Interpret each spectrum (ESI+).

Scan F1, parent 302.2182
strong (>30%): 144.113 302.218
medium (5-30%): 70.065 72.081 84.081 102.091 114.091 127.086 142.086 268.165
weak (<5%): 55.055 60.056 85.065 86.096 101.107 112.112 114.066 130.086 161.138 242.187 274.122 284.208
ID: Likely formula C13H27N5O3 ([M+H]+, ion C13H28N5O3+). Retention 0.5 min.
Chance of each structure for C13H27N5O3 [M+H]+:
  CC(=O)NC(C(=O)NC(CO)CCCNC(=N)N)C(C)C (in silico): 0.20
  something else: 0.80
Annotated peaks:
  302.218 = precursor
  144.113 = C6H14N3O+
  142.086 = C7H12NO2+
  127.086 = C6H11N2O+
  114.091 = C6H12NO+
  102.091 = C5H12NO+
  86.096 = C5H12N+
  84.081 = C5H10N+
  72.081 = C4H10N+
  70.065 = C4H8N+

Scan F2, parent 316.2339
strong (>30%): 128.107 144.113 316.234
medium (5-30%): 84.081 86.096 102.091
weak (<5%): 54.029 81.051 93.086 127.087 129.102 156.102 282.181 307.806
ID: Likely formula C14H29N5O3 ([M+H]+, ion C14H30N5O3+). Retention 0.9 min.
Annotated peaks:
  316.234 = precursor
  156.102 = C8H14NO2+
  144.113 = C6H14N3O+
  128.107 = C7H14NO+
  102.091 = C5H12NO+
  86.096 = C5H12N+
  84.081 = C5H10N+

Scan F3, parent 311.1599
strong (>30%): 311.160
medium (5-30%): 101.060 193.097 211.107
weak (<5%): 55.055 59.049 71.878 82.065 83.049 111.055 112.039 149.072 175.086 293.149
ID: Tentative composition C15H23N2O5+. Retention 2.3 min.
Chance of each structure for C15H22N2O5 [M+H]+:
  5-[[3-(4-carboxybutoxy)-2-pyridinyl]amino]pentanoic acid, O=C(O)CCCCNc1ncccc1OCCCCC(=O)O: 0.31
  O=C(O)CCCCN(CCCCC(=O)O)c1ncccc1O (in silico): 0.03
  something else: 0.66
Annotated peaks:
  311.160 = precursor
  293.149 = C15H21N2O4+ loss of H2O
  211.107 = C10H15N2O3+
  193.097 = C10H13N2O2+
  175.086 = C10H11N2O+
  149.072 = C8H9N2O+
  112.039 = C5H6NO2+
  111.055 = C5H7N2O+
  101.060 = C5H9O2+
  83.049 = C5H7O+
  82.065 = C5H8N+
  59.049 = C3H7O+
  55.055 = C4H7+

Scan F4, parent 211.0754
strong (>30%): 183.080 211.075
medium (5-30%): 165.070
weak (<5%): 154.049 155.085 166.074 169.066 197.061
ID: The ion is C14H11O2+. Retention 3.1 min.
Annotated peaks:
  211.075 = precursor
  183.080 = C13H11O+ loss of CO
  169.066 = C12H9O+ loss of C2H2O
  165.070 = C13H9+ loss of CH2O2
  155.085 = C12H11+ loss of C2O2

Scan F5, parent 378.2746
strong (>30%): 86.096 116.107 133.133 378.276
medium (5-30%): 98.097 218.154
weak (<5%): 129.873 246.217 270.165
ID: Likely formula C21H35N3O3 ([M+H]+, ion C21H36N3O3+). Retention 3.4 min.
Annotated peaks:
  378.276 = precursor
  246.217 = C12H28N3O2+
  218.154 = C14H20NO+
  133.133 = C6H17N2O+
  116.107 = C6H14NO+
  98.097 = C6H12N+
  86.096 = C5H12N+

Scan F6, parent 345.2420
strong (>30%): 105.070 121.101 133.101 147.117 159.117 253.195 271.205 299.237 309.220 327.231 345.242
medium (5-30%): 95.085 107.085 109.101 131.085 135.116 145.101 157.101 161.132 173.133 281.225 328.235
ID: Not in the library, but it fragments like 9-acetyl-17-hydroxy-10,14-dimethyl-20-oxahexacyclo[11.9.0.0<2,10>.0<4,9>.0<14, 19>.0<19,21>]docosane (CC(=O)C12CCCCC1CC1C3CC4OC45CC(O)CCC5(C)C3CCC12C) offset by -42.0470 = -C3H6. 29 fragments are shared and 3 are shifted. Ion C22H33O3+, neutral C22H32O3. The scaffold is a hypothesis. Retention 4.2 min.
Annotated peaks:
  345.242 = precursor
  327.231 = C22H31O2+ loss of H2O
  309.220 = C22H29O+ loss of 2 H2O
  173.133 = C13H17+
  161.132 = C12H17+
  159.117 = C12H15+
  157.101 = C12H13+
  147.117 = C11H15+
  145.101 = C11H13+
  135.116 = C10H15+
  133.101 = C10H13+
  131.085 = C10H11+
  121.101 = C9H13+
  109.101 = C8H13+
  107.085 = C8H11+
  105.070 = C8H9+
  95.085 = C7H11+

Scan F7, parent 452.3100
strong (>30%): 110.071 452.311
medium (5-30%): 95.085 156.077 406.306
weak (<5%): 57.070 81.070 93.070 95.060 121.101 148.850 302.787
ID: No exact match. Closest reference: His-CA, CC(CCC(=O)NC(Cc1c[nH]cn1)C(=O)O)C1CCC2C3C(O)CC4CC(O)CCC4(C)C3CC(O)C12C ([M+H-H2O]+ 528.3432), shifted by -76.0313 (-C6H4). 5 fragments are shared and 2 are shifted. That gives C24H42N3O5+. Treat the relationship as a lead only. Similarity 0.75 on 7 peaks. Retention 4.4 min.
Annotated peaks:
  452.311 = precursor
  156.077 = C6H10N3O2+
  121.101 = C9H13+
  110.071 = C5H8N3+
  95.085 = C7H11+
  95.060 = C5H7N2+
  93.070 = C7H9+
  81.070 = C6H9+
  57.070 = C4H9+

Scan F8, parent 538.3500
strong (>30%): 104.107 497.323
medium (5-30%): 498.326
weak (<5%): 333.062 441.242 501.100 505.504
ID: The ion is C26H53NO8P+. Class: Glycerophospholipids. Retention 4.9 min.
Annotated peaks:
  497.323 = C24H50O8P+ loss of C2H3N
  104.107 = C5H14NO+

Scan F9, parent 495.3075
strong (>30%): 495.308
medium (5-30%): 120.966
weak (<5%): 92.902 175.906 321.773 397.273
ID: Unknown. Retention 4.9 min.

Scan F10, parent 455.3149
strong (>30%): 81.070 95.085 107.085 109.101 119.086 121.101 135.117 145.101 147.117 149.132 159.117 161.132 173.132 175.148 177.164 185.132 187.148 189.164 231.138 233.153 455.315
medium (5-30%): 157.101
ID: Level 3: related to the [M+H]+ ion of Platanic acid, CC(=O)C1CCC2(C(=O)O)CCC3(C)C(CCC4C5(C)CCC(O)C(C)(C)C5CCC43C)C12, with -H4 (-4.0313 Da). 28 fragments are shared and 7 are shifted. That gives C29H42O4 ([M+H]+). Suggests four fewer hydrogens (two more double bonds or rings). The link is tentative. Retention 5.3 min.
Annotated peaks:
  455.315 = precursor
  233.153 = C15H21O2+
  189.164 = C14H21+
  187.148 = C14H19+
  185.132 = C14H17+
  177.164 = C13H21+
  175.148 = C13H19+
  173.132 = C13H17+
  161.132 = C12H17+
  159.117 = C12H15+
  157.101 = C12H13+
  149.132 = C11H17+
  147.117 = C11H15+
  145.101 = C11H13+
  135.117 = C10H15+
  121.101 = C9H13+
  119.086 = C9H11+
  109.101 = C8H13+
  107.085 = C8H11+
  95.085 = C7H11+
  81.070 = C6H9+

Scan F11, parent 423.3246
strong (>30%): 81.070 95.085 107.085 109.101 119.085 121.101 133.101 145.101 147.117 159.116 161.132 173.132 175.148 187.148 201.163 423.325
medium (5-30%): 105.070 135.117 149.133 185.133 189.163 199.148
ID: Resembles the [M+H-H2O]+ spectrum of enoxolone (CC1(C(=O)O)CCC2(C)CCC3(C)C(=CC(=O)C4C5(C)CCC(O)C(C)(C)C5CCC43C)C2C1, m/z 453.3363); the precursor differs by -CH2O. (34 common, 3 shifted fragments) That gives C29H43O2+. The formula is firmer than the structure. Retention 5.4 min.
Annotated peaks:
  423.325 = precursor
  201.163 = C15H21+
  199.148 = C15H19+
  189.163 = C14H21+
  187.148 = C14H19+
  185.133 = C14H17+
  175.148 = C13H19+
  173.132 = C13H17+
  161.132 = C12H17+
  159.116 = C12H15+
  149.133 = C11H17+
  147.117 = C11H15+
  145.101 = C11H13+
  135.117 = C10H15+
  133.101 = C10H13+
  121.101 = C9H13+
  119.085 = C9H11+
  109.101 = C8H13+
  107.085 = C8H11+
  105.070 = C8H9+
  95.085 = C7H11+
  81.070 = C6H9+

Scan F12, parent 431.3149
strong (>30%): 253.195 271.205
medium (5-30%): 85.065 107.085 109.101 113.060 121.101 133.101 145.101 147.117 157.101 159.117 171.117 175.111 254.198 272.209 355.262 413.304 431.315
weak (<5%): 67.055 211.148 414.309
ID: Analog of diosgenin (CC1CCC2(OC1)OC1CC3C4CC=C5CC(O)CCC5(C)C4CCC3(C)C1C2C); mass difference +15.9949, +O. 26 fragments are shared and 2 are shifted. So [M+H]+ of C27H42O4. Likely change: an extra oxygen (hydroxylated or oxidized form). The scaffold is a hypothesis. Retention 6.5 min.
Annotated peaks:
  431.315 = precursor
  271.205 = C19H27O+
  253.195 = C19H25+
  211.148 = C16H19+
  175.111 = C12H15O+
  171.117 = C13H15+
  159.117 = C12H15+
  157.101 = C12H13+
  147.117 = C11H15+
  145.101 = C11H13+
  133.101 = C10H13+
  121.101 = C9H13+
  109.101 = C8H13+
  107.085 = C8H11+

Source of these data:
Species: Rattus
Mass spectrometer: Q Exactive
Study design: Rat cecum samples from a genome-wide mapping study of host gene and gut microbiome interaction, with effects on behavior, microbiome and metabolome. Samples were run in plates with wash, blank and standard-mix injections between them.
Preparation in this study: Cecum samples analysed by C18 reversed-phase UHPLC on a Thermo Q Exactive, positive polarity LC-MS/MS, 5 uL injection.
Material: cecum
Method: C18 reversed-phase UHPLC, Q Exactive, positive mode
Project: SEED - Rat Cecum
